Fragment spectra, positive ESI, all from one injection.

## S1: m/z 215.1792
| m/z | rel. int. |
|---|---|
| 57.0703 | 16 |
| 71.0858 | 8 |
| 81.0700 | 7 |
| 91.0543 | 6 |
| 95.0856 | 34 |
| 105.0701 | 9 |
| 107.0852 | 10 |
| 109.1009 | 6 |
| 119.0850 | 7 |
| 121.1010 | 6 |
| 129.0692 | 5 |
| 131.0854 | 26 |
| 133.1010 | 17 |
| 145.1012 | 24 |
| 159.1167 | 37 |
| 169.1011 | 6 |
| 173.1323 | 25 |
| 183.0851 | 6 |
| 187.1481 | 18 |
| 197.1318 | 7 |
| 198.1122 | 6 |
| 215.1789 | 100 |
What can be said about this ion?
Composition C16H23+; not identified further. Eluted at 322 s.
Peaks: 57.0703: C4H9+ loss of C12H14 | 71.0858: C5H11+ loss of C11H12 | 81.0700: C6H9+ loss of C10H14 | 91.0543: C7H7+ loss of C9H16 | 95.0856: C7H11+ loss of C9H12 | 105.0701: C8H9+ loss of C8H14 | 107.0852: C8H11+ loss of C8H12 | 109.1009: C8H13+ loss of C8H10 | 119.0850: C9H11+ loss of C7H12 | 121.1010: C9H13+ loss of C7H10 | 129.0692: C10H9+ loss of C6H14 | 131.0854: C10H11+ loss of C6H12 | 133.1010: C10H13+ loss of C6H10 | 145.1012: C11H13+ loss of C5H10 | 159.1167: C12H15+ loss of C4H8 | 173.1323: C13H17+ loss of C3H6 | 187.1481: C14H19+ loss of C2H4 | 215.1789: C16H23+ precursor

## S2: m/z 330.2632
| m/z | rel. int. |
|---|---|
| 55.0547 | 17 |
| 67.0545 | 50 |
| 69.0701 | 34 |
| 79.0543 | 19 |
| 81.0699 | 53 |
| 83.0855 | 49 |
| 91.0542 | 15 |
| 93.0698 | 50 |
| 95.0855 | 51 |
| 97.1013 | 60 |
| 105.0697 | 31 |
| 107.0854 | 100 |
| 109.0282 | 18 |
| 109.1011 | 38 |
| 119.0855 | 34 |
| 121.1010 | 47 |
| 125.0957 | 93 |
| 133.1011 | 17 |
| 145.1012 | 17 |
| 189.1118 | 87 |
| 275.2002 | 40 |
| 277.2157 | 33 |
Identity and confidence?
C18H36NO4+; most likely C18H32O4 as [M+NH4]+. No structure assigned. Eluted at 323 s.
Peaks: 55.0547: C4H7+ | 67.0545: C5H7+ | 69.0701: C5H9+ | 79.0543: C6H7+ | 81.0699: C6H9+ | 83.0855: C6H11+ | 91.0542: C7H7+ | 93.0698: C7H9+ | 95.0855: C7H11+ | 97.1013: C7H13+ | 105.0697: C8H9+ | 107.0854: C8H11+ | 109.0282: C6H5O2+ | 109.1011: C8H13+ | 119.0855: C9H11+ | 121.1010: C9H13+ | 125.0957: C8H13O+ | 133.1011: C10H13+ loss of C8H23NO4 | 145.1012: C11H13+ loss of C7H23NO4 | 189.1118: C9H17O4+ loss of C9H19N | 277.2157: C18H29O2+ loss of 2 H2O + NH3

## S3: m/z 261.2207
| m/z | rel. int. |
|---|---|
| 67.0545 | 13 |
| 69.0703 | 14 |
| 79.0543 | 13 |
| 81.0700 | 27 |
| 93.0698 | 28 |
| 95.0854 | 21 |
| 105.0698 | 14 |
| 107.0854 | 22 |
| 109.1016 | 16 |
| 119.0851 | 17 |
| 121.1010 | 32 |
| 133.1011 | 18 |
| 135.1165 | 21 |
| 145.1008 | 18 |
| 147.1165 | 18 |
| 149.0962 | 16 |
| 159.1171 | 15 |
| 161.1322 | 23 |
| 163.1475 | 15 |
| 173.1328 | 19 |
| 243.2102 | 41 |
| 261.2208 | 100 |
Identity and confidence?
Composition C18H29O+; not identified further. Class: Fatty Acyls. Eluted at 324 s.
Peaks: 67.0545: C5H7+ loss of C13H22O | 69.0703: C5H9+ loss of C13H20O | 79.0543: C6H7+ loss of C12H22O | 81.0700: C6H9+ loss of C12H20O | 93.0698: C7H9+ loss of C11H20O | 95.0854: C7H11+ loss of C11H18O | 105.0698: C8H9+ loss of C10H20O | 107.0854: C8H11+ loss of C10H18O | 109.1016: C8H13+ loss of C10H16O | 119.0851: C9H11+ loss of C9H18O | 121.1010: C9H13+ loss of C9H16O | 133.1011: C10H13+ loss of C8H16O | 135.1165: C10H15+ loss of C8H14O | 145.1008: C11H13+ loss of C7H16O | 147.1165: C11H15+ loss of C7H14O | 149.0962: C10H13O+ loss of C8H16 | 159.1171: C12H15+ loss of C6H14O | 161.1322: C12H17+ loss of C6H12O | 163.1475: C12H19+ loss of C6H10O | 173.1328: C13H17+ loss of C5H12O | 243.2102: C18H27+ loss of H2O | 261.2208: C18H29O+ precursor

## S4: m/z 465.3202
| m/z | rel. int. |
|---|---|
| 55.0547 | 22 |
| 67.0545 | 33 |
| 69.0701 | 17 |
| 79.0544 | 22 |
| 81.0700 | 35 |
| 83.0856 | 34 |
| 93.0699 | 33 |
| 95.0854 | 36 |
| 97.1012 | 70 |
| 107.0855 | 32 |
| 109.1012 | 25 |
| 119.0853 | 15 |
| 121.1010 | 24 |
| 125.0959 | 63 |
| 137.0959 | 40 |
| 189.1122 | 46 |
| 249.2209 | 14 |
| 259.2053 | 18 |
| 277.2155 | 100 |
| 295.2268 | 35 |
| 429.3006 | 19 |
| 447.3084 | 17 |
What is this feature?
Level 4: C27H45O6+. Eluted at 324 s.
Peaks: 55.0547: C4H7+ | 67.0545: C5H7+ | 69.0701: C5H9+ | 79.0544: C6H7+ | 81.0700: C6H9+ | 83.0856: C6H11+ | 93.0699: C7H9+ | 95.0854: C7H11+ | 97.1012: C7H13+ | 107.0855: C8H11+ | 109.1012: C8H13+ | 119.0853: C9H11+ | 121.1010: C9H13+ | 125.0959: C8H13O+ | 137.0959: C9H13O+ | 189.1122: C9H17O4+ | 249.2209: C17H29O+ | 259.2053: C18H27O+ | 277.2155: C18H29O2+ loss of C9H16O4 | 295.2268: C18H31O3+ loss of C9H14O3 | 429.3006: C27H41O4+ loss of 2 H2O | 447.3084: C27H43O5+ loss of H2O

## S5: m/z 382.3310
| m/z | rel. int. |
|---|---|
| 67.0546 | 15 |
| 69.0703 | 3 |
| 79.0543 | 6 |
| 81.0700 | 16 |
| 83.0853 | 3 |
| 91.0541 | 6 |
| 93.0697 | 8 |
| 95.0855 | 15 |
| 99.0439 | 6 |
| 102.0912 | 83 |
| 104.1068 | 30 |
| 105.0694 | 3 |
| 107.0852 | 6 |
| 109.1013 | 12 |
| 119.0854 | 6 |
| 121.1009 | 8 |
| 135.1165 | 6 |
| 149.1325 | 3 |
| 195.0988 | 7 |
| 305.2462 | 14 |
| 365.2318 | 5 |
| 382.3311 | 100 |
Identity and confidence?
Composition C23H44NO3+; not identified further. Class: Fatty Acyls. Eluted at 327 s.
Peaks: 67.0546: C5H7+ | 79.0543: C6H7+ | 81.0700: C6H9+ | 91.0541: C7H7+ | 93.0697: C7H9+ | 95.0855: C7H11+ | 99.0439: C5H7O2+ | 102.0912: C5H12NO+ | 104.1068: C5H14NO+ | 107.0852: C8H11+ | 109.1013: C8H13+ | 119.0854: C9H11+ | 121.1009: C9H13+ | 135.1165: C10H15+ | 305.2462: C20H33O2+ loss of C3H11NO | 382.3311: C23H44NO3+ precursor

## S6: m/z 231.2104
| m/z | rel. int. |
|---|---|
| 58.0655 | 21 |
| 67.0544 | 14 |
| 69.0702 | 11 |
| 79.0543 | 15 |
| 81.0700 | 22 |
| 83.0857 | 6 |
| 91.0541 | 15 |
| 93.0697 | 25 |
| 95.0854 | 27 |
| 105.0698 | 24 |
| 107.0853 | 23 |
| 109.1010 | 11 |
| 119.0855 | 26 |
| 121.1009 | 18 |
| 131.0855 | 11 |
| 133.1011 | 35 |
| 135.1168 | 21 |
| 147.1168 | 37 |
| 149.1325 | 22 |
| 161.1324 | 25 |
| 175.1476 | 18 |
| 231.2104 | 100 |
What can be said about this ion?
Composition C17H27+; not identified further. Eluted at 327 s.
Peaks: 67.0544: C5H7+ loss of C12H20 | 69.0702: C5H9+ loss of C12H18 | 79.0543: C6H7+ loss of C11H20 | 81.0700: C6H9+ loss of C11H18 | 83.0857: C6H11+ loss of C11H16 | 91.0541: C7H7+ loss of C10H20 | 93.0697: C7H9+ loss of C10H18 | 95.0854: C7H11+ loss of C10H16 | 105.0698: C8H9+ loss of C9H18 | 107.0853: C8H11+ loss of C9H16 | 109.1010: C8H13+ loss of C9H14 | 119.0855: C9H11+ loss of C8H16 | 121.1009: C9H13+ loss of C8H14 | 131.0855: C10H11+ loss of C7H16 | 133.1011: C10H13+ loss of C7H14 | 135.1168: C10H15+ loss of C7H12 | 147.1168: C11H15+ loss of C6H12 | 149.1325: C11H17+ loss of C6H10 | 161.1324: C12H17+ loss of C5H10 | 175.1476: C13H19+ loss of C4H8 | 231.2104: C17H27+ precursor

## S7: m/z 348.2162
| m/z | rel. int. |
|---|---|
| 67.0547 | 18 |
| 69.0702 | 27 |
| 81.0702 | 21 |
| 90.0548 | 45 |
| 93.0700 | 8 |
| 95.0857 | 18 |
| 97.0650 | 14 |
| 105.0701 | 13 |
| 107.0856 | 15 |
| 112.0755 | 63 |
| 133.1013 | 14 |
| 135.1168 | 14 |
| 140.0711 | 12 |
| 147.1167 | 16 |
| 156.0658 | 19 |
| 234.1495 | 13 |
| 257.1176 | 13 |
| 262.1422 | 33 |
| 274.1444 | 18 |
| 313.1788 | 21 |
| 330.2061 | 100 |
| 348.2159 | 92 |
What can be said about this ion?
Ion formula probably C20H30NO4+. Eluted at 328 s.
Peaks: 67.0547: C5H7+ | 69.0702: C5H9+ | 81.0702: C6H9+ | 90.0548: C3H8NO2+ | 93.0700: C7H9+ | 95.0857: C7H11+ | 97.0650: C6H9O+ | 105.0701: C8H9+ | 107.0856: C8H11+ | 112.0755: C6H10NO+ | 133.1013: C10H13+ | 135.1168: C10H15+ | 140.0711: C7H10NO2+ | 147.1167: C11H15+ | 156.0658: C7H10NO3+ loss of C13H20O | 234.1495: C14H20NO2+ loss of C6H10O2 | 274.1444: C16H20NO3+ loss of C4H10O | 313.1788: C20H25O3+ loss of H2O + NH3 | 330.2061: C20H28NO3+ loss of H2O | 348.2159: C20H30NO4+ precursor

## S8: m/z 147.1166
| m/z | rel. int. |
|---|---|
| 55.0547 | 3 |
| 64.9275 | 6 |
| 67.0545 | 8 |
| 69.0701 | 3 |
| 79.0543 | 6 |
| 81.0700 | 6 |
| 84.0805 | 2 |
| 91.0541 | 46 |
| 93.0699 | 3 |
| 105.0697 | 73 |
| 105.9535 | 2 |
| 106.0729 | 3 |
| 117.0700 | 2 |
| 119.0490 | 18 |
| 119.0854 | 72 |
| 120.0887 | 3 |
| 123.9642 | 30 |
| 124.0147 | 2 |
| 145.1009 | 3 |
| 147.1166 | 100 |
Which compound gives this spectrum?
Composition C11H15+; not identified further. Eluted at 328 s.
Peaks: 55.0547: C4H7+ loss of C7H8 | 67.0545: C5H7+ loss of C6H8 | 69.0701: C5H9+ loss of C6H6 | 79.0543: C6H7+ loss of C5H8 | 81.0700: C6H9+ loss of C5H6 | 91.0541: C7H7+ loss of C4H8 | 93.0699: C7H9+ loss of C4H6 | 105.0697: C8H9+ loss of C3H6 | 119.0854: C9H11+ loss of C2H4 | 147.1166: C11H15+ precursor

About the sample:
Source given for the study: C57BL/6N
MS platform: Q Exactive
Sample: method: C18 reverse phase, positive mode, Q Exactive; extract: methanol-water (1:1); latitude and longitude as deposited: 42.06 N, 87.67 W; time: necropsy; material: control food
Title: ONR Primary - Stool
Keywords: sleep, GNPS, ONR, Stool, Metabolomics
Repository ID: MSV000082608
